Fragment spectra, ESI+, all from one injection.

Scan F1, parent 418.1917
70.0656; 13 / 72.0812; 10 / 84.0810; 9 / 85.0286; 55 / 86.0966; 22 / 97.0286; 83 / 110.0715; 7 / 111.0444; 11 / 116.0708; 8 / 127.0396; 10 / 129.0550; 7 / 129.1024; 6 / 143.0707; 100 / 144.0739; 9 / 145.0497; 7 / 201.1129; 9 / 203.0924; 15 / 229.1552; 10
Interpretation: Composition C15H32NO12+; not identified further. tR 1.6 min.
Peaks:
- 85.0286 C4H5O2+
- 97.0286 C5H5O2+
- 111.0444 C6H7O2+
- 127.0396 C6H7O3+
- 129.0550 C6H9O3+
- 143.0707 C7H11O3+
- 145.0497 C6H9O4+
- 201.1129 C10H17O4+
- 203.0924 C9H15O5+

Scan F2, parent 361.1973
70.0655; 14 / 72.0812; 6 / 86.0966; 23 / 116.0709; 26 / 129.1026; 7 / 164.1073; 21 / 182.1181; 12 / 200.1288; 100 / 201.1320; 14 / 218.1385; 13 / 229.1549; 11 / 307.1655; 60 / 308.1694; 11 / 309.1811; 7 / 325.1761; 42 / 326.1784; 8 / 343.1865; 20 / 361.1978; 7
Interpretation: Ion C16H29N2O7+, likely [M+H]+ of C16H28N2O7; structure open. tR 1.7 min.
Peaks:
- 70.0655 C4H8N+
- 72.0812 C4H10N+
- 86.0966 C5H12N+
- 116.0709 C5H10NO2+
- 129.1026 C6H13N2O+
- 164.1073 C10H14NO+
- 182.1181 C10H16NO2+
- 200.1288 C10H18NO3+
- 218.1385 C10H20NO4+
- 229.1549 C11H21N2O3+
- 307.1655 C16H23N2O4+ loss of 3 H2O
- 325.1761 C16H25N2O5+ loss of 2 H2O
- 343.1865 C16H27N2O6+ loss of H2O
- 361.1978 precursor

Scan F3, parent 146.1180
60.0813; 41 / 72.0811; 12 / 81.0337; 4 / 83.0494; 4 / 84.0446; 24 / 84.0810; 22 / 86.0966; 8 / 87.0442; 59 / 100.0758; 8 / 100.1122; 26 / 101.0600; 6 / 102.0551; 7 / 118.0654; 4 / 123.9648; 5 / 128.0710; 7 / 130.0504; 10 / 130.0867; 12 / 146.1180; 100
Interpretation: Composition C7H16NO2+; not identified further. tR 1.7 min.
Peaks:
- 60.0813 C3H10N+ loss of C4H6O2
- 72.0811 C4H10N+ loss of C3H6O2
- 83.0494 C5H7O+ loss of C2H9NO
- 84.0446 C4H6NO+ loss of C3H10O
- 84.0810 C5H10N+ loss of C2H6O2
- 86.0966 C5H12N+ loss of C2H4O2
- 87.0442 C4H7O2+ loss of C3H9N
- 100.0758 C5H10NO+ loss of C2H6O
- 100.1122 C6H14N+ loss of CH2O2
- 101.0600 C5H9O2+ loss of C2H7N
- 102.0551 C4H8NO2+ loss of C3H8
- 130.0867 C6H12NO2+ loss of CH4
- 146.1180 precursor

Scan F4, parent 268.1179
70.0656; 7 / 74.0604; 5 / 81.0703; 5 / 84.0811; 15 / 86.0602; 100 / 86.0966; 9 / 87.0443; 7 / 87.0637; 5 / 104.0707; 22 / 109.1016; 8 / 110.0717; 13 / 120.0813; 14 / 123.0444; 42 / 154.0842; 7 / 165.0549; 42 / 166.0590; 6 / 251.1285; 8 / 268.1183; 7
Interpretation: Ion C13H18NO5+, likely [M+H]+ of C13H17NO5; structure open. Class: Carboxylic acids and derivatives. tR 1.7 min.
Peaks:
- 70.0656 C4H8N+
- 74.0604 C3H8NO+
- 81.0703 C6H9+
- 84.0811 C5H10N+
- 86.0602 C4H8NO+
- 86.0966 C5H12N+
- 87.0443 C4H7O2+
- 104.0707 C4H10NO2+
- 109.1016 C8H13+
- 120.0813 C8H10N+
- 123.0444 C7H7O2+
- 165.0549 C9H9O3+
- 268.1183 precursor
Candidates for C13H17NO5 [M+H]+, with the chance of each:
- O=C(O)CCCNC(=O)CCc1ccc(O)c(O)c1 (in silico) 22%
- something else 78%

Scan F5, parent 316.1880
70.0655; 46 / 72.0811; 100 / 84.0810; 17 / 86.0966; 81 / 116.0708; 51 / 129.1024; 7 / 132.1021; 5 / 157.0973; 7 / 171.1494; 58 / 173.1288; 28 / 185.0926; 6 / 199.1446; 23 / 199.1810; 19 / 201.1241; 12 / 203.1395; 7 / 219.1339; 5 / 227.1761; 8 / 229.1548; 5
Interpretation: Ion C14H26N3O5+, likely [M+H]+ of C14H25N3O5; structure open. tR 1.7 min.
Peaks:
- 70.0655 C4H8N+
- 72.0811 C4H10N+
- 84.0810 C5H10N+
- 86.0966 C5H12N+
- 116.0708 C5H10NO2+
- 129.1024 C6H13N2O+
- 132.1021 C6H14NO2+
- 157.0973 C7H13N2O2+
- 171.1494 C9H19N2O+
- 173.1288 C8H17N2O2+
- 185.0926 C8H13N2O3+
- 199.1446 C10H19N2O2+
- 199.1810 C11H23N2O+
- 201.1241 C9H17N2O3+
- 203.1395 C9H19N2O3+
- 219.1339 C9H19N2O4+ loss of C5H7NO
- 227.1761 C12H23N2O2+ loss of C2H3NO3
- 229.1548 C11H21N2O3+ loss of C3H5NO2

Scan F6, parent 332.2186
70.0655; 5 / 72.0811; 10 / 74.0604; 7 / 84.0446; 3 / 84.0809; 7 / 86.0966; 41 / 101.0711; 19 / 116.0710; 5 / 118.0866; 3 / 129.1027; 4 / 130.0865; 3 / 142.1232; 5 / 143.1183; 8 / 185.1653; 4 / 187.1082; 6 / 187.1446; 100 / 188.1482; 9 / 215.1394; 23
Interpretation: Ion C15H30N3O5+, likely [M+H]+ of C15H29N3O5; structure open. Class: Carboxylic acids and derivatives. tR 1.8 min.
Peaks:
- 70.0655 C4H8N+
- 72.0811 C4H10N+
- 74.0604 C3H8NO+
- 84.0809 C5H10N+
- 86.0966 C5H12N+
- 101.0711 C4H9N2O+
- 116.0710 C5H10NO2+
- 142.1232 C8H16NO+
- 143.1183 C7H15N2O+
- 185.1653 C10H21N2O+
- 187.1082 C8H15N2O3+
- 187.1446 C9H19N2O2+
- 215.1394 C10H19N2O3+
Candidates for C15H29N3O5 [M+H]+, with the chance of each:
- Thr-Leu-Val, CC(C)CC(NC(=O)C(N)C(C)O)C(=O)NC(C(=O)O)C(C)C 16%
- Thr-Ile-Val, CCC(C)C(NC(=O)C(N)C(C)O)C(=O)NC(C(=O)O)C(C)C 11%
- something else 73%

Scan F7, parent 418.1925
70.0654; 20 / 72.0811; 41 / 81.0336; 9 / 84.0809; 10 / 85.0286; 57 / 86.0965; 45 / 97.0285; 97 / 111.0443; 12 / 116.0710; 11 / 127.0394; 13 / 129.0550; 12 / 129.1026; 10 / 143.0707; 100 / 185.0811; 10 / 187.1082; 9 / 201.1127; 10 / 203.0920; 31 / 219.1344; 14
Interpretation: Composition C15H32NO12+; not identified further. tR 1.8 min.
Peaks:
- 81.0336 C5H5O+
- 85.0286 C4H5O2+
- 97.0285 C5H5O2+
- 111.0443 C6H7O2+
- 127.0394 C6H7O3+
- 129.0550 C6H9O3+
- 143.0707 C7H11O3+
- 185.0811 C9H13O4+
- 201.1127 C10H17O4+
- 203.0920 C9H15O5+

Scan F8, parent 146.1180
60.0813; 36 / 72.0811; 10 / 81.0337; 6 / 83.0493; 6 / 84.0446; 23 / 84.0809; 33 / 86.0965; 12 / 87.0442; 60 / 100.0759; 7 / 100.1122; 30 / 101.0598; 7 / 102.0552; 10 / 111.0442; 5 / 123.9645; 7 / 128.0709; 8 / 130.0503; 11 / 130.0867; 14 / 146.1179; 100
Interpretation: Composition C7H16NO2+; not identified further. tR 1.8 min.
Peaks:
- 60.0813 C3H10N+ loss of C4H6O2
- 72.0811 C4H10N+ loss of C3H6O2
- 83.0493 C5H7O+ loss of C2H9NO
- 84.0446 C4H6NO+ loss of C3H10O
- 84.0809 C5H10N+ loss of C2H6O2
- 86.0965 C5H12N+ loss of C2H4O2
- 87.0442 C4H7O2+ loss of C3H9N
- 100.0759 C5H10NO+ loss of C2H6O
- 100.1122 C6H14N+ loss of CH2O2
- 101.0598 C5H9O2+ loss of C2H7N
- 102.0552 C4H8NO2+ loss of C3H8
- 130.0867 C6H12NO2+ loss of CH4
- 146.1179 precursor

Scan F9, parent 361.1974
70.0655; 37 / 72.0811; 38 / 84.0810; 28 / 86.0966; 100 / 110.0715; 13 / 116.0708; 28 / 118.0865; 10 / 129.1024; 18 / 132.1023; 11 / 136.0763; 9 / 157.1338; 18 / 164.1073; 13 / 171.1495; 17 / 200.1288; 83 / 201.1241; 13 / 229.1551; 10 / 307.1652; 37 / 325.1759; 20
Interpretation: Ion C16H29N2O7+, likely [M+H]+ of C16H28N2O7; structure open. tR 1.9 min.
Peaks:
- 70.0655 C4H8N+
- 72.0811 C4H10N+
- 84.0810 C5H10N+
- 86.0966 C5H12N+
- 116.0708 C5H10NO2+
- 118.0865 C5H12NO2+
- 129.1024 C6H13N2O+
- 132.1023 C6H14NO2+
- 136.0763 C8H10NO+
- 157.1338 C8H17N2O+
- 164.1073 C10H14NO+
- 171.1495 C9H19N2O+
- 200.1288 C10H18NO3+
- 201.1241 C9H17N2O3+
- 229.1551 C11H21N2O3+
- 307.1652 C16H23N2O4+ loss of 3 H2O
- 325.1759 C16H25N2O5+ loss of 2 H2O

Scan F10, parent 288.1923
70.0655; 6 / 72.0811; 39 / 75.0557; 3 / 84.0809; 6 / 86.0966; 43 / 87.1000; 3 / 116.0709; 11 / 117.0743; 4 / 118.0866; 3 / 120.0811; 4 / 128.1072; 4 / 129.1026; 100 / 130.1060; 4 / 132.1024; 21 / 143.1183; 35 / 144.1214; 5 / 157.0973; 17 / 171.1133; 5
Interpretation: Ion C13H26N3O4+, likely [M+H]+ of C13H25N3O4; structure open. Class: Carboxylic acids and derivatives. tR 2.0 min.
Peaks:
- 70.0655 C4H8N+
- 72.0811 C4H10N+
- 84.0809 C5H10N+
- 86.0966 C5H12N+
- 116.0709 C5H10NO2+
- 129.1026 C6H13N2O+
- 132.1024 C6H14NO2+
- 143.1183 C7H15N2O+
- 157.0973 C7H13N2O2+
- 171.1133 C8H15N2O2+
Candidates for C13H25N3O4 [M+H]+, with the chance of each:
- Gly-Val-Leu, CC(C)CC(NC(=O)C(NC(=O)CN)C(C)C)C(=O)O 32%
- Gly-Val-Ile, CCC(C)C(NC(=O)C(NC(=O)CN)C(C)C)C(=O)O 7%
- something else 61%

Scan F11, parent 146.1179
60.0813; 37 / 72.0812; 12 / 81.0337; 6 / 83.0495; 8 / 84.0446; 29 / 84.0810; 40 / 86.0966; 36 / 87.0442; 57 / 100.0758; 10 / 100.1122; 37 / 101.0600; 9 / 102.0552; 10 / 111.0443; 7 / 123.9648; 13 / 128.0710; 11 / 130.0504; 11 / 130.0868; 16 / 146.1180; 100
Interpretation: Composition C7H16NO2+; not identified further. tR 2.0 min.
Peaks:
- 60.0813 C3H10N+ loss of C4H6O2
- 72.0812 C4H10N+ loss of C3H6O2
- 83.0495 C5H7O+ loss of C2H9NO
- 84.0446 C4H6NO+ loss of C3H10O
- 84.0810 C5H10N+ loss of C2H6O2
- 86.0966 C5H12N+ loss of C2H4O2
- 87.0442 C4H7O2+ loss of C3H9N
- 100.0758 C5H10NO+ loss of C2H6O
- 100.1122 C6H14N+ loss of CH2O2
- 101.0600 C5H9O2+ loss of C2H7N
- 102.0552 C4H8NO2+ loss of C3H8
- 130.0868 C6H12NO2+ loss of CH4
- 146.1180 precursor

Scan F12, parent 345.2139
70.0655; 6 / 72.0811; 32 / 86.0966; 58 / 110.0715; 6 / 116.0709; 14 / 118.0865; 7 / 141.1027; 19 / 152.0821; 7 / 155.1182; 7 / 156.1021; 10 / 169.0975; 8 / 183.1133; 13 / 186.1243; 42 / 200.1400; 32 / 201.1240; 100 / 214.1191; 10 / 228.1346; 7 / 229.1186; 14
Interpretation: Ion C15H29N4O5+, likely [M+H]+ of C15H28N4O5; structure open. tR 2.1 min.
Peaks:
- 70.0655 C4H8N+
- 72.0811 C4H10N+
- 86.0966 C5H12N+
- 110.0715 C5H8N3+
- 116.0709 C5H10NO2+
- 118.0865 C5H12NO2+
- 141.1027 C7H13N2O+
- 152.0821 C7H10N3O+
- 155.1182 C8H15N2O+
- 156.1021 C8H14NO2+
- 169.0975 C8H13N2O2+
- 183.1133 C9H15N2O2+
- 186.1243 C8H16N3O2+
- 200.1400 C9H18N3O2+
- 201.1240 C9H17N2O3+
- 214.1191 C9H16N3O3+
- 228.1346 C10H18N3O3+
- 229.1186 C10H17N2O4+

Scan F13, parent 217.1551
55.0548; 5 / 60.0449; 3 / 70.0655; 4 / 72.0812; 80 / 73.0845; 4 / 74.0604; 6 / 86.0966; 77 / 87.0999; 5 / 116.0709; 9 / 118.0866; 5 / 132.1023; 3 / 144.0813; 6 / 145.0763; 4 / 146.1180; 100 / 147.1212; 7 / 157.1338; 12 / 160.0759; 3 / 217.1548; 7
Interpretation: Ion C10H21N2O3+, likely [M+H]+ of C10H20N2O3; structure open. tR 2.1 min.
Peaks:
- 55.0548 C4H7+
- 72.0812 C4H10N+
- 74.0604 C3H8NO+
- 86.0966 C5H12N+
- 116.0709 C5H10NO2+
- 118.0866 C5H12NO2+ loss of C5H9NO
- 146.1180 C7H16NO2+ loss of C3H5NO
- 157.1338 C8H17N2O+ loss of C2H4O2
- 217.1548 precursor
Candidates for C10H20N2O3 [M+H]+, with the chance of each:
- Valylvaline, CC(C)C(N)C(=O)NC(C(=O)O)C(C)C 17%
- something else 83%

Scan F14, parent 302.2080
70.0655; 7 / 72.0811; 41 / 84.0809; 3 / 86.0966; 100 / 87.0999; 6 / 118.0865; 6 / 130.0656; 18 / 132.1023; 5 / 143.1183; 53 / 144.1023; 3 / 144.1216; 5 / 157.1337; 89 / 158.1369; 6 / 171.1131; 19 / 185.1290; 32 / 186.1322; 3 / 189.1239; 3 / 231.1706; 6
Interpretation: Ion C14H28N3O4+, likely [M+H]+ of C14H27N3O4; structure open. tR 2.1 min.
Peaks:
- 70.0655 C4H8N+
- 72.0811 C4H10N+
- 86.0966 C5H12N+
- 118.0865 C5H12NO2+
- 130.0656 C9H8N+
- 132.1023 C6H14NO2+
- 143.1183 C7H15N2O+
- 157.1337 C8H17N2O+
- 171.1131 C8H15N2O2+
- 185.1290 C9H17N2O2+
- 231.1706 C11H23N2O3+ loss of C3H5NO

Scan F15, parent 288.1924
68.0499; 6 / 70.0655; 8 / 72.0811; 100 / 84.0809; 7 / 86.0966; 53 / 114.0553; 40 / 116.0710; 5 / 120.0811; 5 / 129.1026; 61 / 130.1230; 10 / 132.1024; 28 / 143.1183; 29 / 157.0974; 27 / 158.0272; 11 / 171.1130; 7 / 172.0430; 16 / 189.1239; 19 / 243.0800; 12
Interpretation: Ion C13H26N3O4+, likely [M+H]+ of C13H25N3O4; structure open. tR 2.2 min.
Peaks:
- 68.0499 C4H6N+
- 70.0655 C4H8N+
- 72.0811 C4H10N+
- 84.0809 C5H10N+
- 86.0966 C5H12N+
- 114.0553 C5H8NO2+
- 116.0710 C5H10NO2+
- 120.0811 C8H10N+
- 129.1026 C6H13N2O+
- 130.1230 C7H16NO+
- 132.1024 C6H14NO2+
- 143.1183 C7H15N2O+
- 157.0974 C7H13N2O2+
- 171.1130 C8H15N2O2+
- 189.1239 C8H17N2O3+ loss of C5H9NO

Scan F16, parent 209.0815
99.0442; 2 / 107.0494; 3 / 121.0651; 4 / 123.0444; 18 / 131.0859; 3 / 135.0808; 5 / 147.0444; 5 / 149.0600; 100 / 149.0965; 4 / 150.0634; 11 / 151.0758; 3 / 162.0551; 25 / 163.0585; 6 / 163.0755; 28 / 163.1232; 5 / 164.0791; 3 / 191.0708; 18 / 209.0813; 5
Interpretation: Composition C11H13O4+; not identified further. tR 2.2 min.
Peaks:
- 121.0651 C8H9O+ loss of C3H4O3
- 123.0444 C7H7O2+ loss of C4H6O2
- 135.0808 C9H11O+ loss of C2H2O3
- 147.0444 C9H7O2+ loss of C2H6O2
- 149.0600 C9H9O2+ loss of C2H4O2
- 163.0755 C10H11O2+ loss of CH2O2
- 191.0708 C11H11O3+ loss of H2O
- 209.0813 precursor

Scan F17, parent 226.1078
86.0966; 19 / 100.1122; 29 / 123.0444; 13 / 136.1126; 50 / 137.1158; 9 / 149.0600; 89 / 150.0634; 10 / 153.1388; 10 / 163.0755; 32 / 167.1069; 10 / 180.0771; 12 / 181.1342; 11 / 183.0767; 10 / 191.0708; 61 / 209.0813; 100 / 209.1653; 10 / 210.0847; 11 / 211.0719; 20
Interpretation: Composition C11H16NO4+; not identified further. tR 2.2 min.
Peaks:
- 86.0966 C5H12N+
- 123.0444 C7H7O2+
- 136.1126 C9H14N+ loss of C2H2O4
- 149.0600 C9H9O2+ loss of C2H7NO2
- 163.0755 C10H11O2+ loss of CH5NO2
- 167.1069 C10H15O2+ loss of CHNO2
- 191.0708 C11H11O3+ loss of H2O + NH3
- 209.0813 C11H13O4+ loss of NH3

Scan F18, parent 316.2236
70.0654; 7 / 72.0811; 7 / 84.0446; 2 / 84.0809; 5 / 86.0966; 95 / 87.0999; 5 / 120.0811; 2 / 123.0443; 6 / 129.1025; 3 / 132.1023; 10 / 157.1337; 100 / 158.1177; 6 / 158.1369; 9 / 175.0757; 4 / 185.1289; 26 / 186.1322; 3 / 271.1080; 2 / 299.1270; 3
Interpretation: Ion C15H30N3O4+, likely [M+H]+ of C15H29N3O4; structure open. tR 2.5 min.
Peaks:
- 70.0654 C4H8N+
- 72.0811 C4H10N+
- 84.0809 C5H10N+
- 86.0966 C5H12N+
- 123.0443 C7H7O2+
- 132.1023 C6H14NO2+
- 157.1337 C8H17N2O+
- 158.1177 C8H16NO2+
- 185.1289 C9H17N2O2+
Candidates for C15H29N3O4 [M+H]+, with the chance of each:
- Ala-Ile-Ile, CCC(C)C(NC(=O)C(NC(=O)C(C)N)C(C)CC)C(=O)O 8%
- Ala-Ile-Leu, CCC(C)C(NC(=O)C(C)N)C(=O)NC(CC(C)C)C(=O)O 6%
- Ala-Leu-Ile, CCC(C)C(NC(=O)C(CC(C)C)NC(=O)C(C)N)C(=O)O 5%
- Ala-Leu-Leu, CC(C)CC(NC(=O)C(CC(C)C)NC(=O)C(C)N)C(=O)O 3%
- something else 78%

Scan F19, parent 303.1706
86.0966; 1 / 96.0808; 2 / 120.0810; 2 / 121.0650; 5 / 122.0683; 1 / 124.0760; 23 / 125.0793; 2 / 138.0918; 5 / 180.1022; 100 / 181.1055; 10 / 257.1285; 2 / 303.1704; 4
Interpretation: Tentative composition C17H23N2O3+. tR 2.8 min.
Peaks:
- 121.0650 C8H9O+
- 124.0760 C7H10NO+
- 138.0918 C8H12NO+
- 180.1022 C10H14NO2+
- 303.1704 precursor

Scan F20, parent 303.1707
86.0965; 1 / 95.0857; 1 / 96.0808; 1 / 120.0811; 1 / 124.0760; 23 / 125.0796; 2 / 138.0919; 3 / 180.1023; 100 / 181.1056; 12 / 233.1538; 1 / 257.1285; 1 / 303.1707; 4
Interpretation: Tentative composition C17H23N2O3+. tR 3.4 min.
Peaks:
- 124.0760 C7H10NO+
- 180.1023 C10H14NO2+
- 303.1707 precursor

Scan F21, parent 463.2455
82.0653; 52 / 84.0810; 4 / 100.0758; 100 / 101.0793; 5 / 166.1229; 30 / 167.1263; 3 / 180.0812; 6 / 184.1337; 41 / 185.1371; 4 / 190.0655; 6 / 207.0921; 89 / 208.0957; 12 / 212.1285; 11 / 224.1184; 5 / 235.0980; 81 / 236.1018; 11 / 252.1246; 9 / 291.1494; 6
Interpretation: Ion C25H31N6O3+, likely [M+H]+ of C25H30N6O3; structure open. tR 3.6 min.
Peaks:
- 82.0653 C5H8N+
- 100.0758 C5H10NO+
- 166.1229 C10H16NO+
- 180.0812 C13H10N+
- 184.1337 C10H18NO2+
- 190.0655 C14H8N+
- 207.0921 C14H11N2+
- 212.1285 C11H18NO3+
- 224.1184 C14H14N3+
- 235.0980 C14H11N4+
- 252.1246 C14H14N5+
- 291.1494 C19H19N2O+

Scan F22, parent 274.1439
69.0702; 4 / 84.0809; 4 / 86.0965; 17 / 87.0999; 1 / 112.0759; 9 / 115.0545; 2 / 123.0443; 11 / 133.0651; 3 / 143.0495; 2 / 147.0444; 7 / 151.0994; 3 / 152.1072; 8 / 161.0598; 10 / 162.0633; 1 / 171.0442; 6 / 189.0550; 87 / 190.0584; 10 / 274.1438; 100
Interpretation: Composition C16H20NO3+; not identified further. tR 3.6 min.
Peaks:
- 69.0702 C5H9+
- 84.0809 C5H10N+
- 86.0965 C5H12N+
- 112.0759 C6H10NO+
- 123.0443 C7H7O2+
- 147.0444 C9H7O2+
- 152.1072 C9H14NO+
- 161.0598 C10H9O2+
- 171.0442 C11H7O2+
- 189.0550 C11H9O3+ loss of C5H11N
- 274.1438 precursor

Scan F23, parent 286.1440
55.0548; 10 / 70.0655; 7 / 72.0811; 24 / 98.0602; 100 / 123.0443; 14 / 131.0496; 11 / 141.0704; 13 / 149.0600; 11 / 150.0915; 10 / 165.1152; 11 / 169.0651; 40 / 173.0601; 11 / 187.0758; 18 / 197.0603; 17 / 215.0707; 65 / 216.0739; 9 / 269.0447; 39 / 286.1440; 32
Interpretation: Ion C17H20NO3+, likely [M+H]+ of C17H19NO3; structure open. tR 3.7 min.
Peaks:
- 55.0548 C4H7+
- 70.0655 C4H8N+
- 72.0811 C4H10N+
- 98.0602 C5H8NO+
- 123.0443 C7H7O2+
- 131.0496 C9H7O+
- 141.0704 C11H9+
- 149.0600 C9H9O2+
- 150.0915 C9H12NO+
- 165.1152 C10H15NO+•
- 169.0651 C12H9O+
- 173.0601 C11H9O2+
- 187.0758 C12H11O2+ loss of C5H9NO
- 197.0603 C13H9O2+ loss of C4H11NO
- 215.0707 C13H11O3+ loss of C4H9N
- 286.1440 precursor
Candidates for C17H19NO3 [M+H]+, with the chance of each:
- O=C(C=CC=CC=Cc1ccc(O)c(O)c1)N1CCCC1 (in silico) 17%
- something else 83%

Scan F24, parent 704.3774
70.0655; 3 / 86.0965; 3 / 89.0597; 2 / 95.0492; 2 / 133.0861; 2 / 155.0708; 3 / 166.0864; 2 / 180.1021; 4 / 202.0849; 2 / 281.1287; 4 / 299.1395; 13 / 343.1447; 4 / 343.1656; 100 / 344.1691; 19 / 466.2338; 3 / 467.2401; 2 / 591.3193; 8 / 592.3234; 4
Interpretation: Unknown. tR 3.8 min.

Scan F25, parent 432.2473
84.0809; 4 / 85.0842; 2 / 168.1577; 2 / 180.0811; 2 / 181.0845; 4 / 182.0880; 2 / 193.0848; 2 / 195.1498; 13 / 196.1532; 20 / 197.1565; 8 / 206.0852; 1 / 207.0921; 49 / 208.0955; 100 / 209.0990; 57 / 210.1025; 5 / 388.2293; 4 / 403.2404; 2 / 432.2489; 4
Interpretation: Not annotated. tR 3.8 min.

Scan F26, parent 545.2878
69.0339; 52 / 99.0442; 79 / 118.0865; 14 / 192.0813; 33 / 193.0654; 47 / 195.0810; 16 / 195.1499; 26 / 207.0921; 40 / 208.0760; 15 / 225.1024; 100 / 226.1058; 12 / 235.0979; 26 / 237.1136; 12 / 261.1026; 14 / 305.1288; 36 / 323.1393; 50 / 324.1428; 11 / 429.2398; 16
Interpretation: Ion C30H37N6O4+, likely [M+H]+ of C30H36N6O4; structure open. tR 3.9 min.
Peaks:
- 69.0339 C4H5O+
- 99.0442 C5H7O2+
- 118.0865 C5H12NO2+
- 192.0813 C14H10N+
- 193.0654 C14H9O+
- 195.0810 C14H11O+
- 195.1499 C11H19N2O+
- 207.0921 C14H11N2+
- 208.0760 C14H10NO+
- 225.1024 C14H13N2O+
- 237.1136 C14H13N4+
- 261.1026 C17H13N2O+
- 305.1288 C19H17N2O2+
- 323.1393 C19H19N2O3+
- 429.2398 C25H29N6O+

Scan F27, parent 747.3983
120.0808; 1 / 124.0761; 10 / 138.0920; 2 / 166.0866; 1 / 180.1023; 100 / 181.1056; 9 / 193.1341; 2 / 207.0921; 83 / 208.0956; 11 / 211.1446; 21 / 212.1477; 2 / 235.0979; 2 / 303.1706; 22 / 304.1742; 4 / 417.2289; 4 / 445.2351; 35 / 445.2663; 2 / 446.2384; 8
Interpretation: Unknown. tR 4.1 min.

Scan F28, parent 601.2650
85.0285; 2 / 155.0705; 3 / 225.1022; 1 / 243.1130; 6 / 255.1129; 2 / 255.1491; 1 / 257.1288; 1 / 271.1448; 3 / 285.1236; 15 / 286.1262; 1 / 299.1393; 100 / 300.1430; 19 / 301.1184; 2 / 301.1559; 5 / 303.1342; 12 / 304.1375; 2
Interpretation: Composition C33H37N4O7+; not identified further. Class: Tetrapyrroles and derivatives. tR 4.2 min.
Peaks:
- 243.1130 C14H15N2O2+
- 285.1236 C16H17N2O3+
- 299.1393 C17H19N2O3+
- 301.1559 C17H21N2O3+
- 303.1342 C16H19N2O4+

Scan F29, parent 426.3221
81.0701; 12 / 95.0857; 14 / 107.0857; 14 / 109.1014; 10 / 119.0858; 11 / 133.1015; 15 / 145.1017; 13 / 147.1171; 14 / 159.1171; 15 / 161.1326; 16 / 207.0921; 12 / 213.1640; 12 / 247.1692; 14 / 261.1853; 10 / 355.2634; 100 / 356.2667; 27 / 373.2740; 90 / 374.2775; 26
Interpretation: Level 3: C24H40O5 | [M+NH4]+ | cholic acid or isomer | CC(CCC(=O)O)C1CCC2C3C(O)CC4CC(O)CCC4(C)C3CC(O)C12C. tR 4.2 min.
Peaks:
- 81.0701 C6H9+
- 95.0857 C7H11+
- 107.0857 C8H11+
- 119.0858 C9H11+
- 133.1015 C10H13+
- 145.1017 C11H13+
- 147.1171 C11H15+
- 159.1171 C12H15+
- 161.1326 C12H17+
- 213.1640 C16H21+
- 355.2634 C24H35O2+ loss of H9NO3
- 373.2740 C24H37O3+ loss of 2 H2O + NH3

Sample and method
Species: Homo sapiens
Acquired on: Q Exactive
Preparation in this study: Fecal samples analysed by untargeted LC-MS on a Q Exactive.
Clinical group: inflammatory bowel disease
Material: feces
Dataset: IBD Stool Samples Metabolomics
Keywords: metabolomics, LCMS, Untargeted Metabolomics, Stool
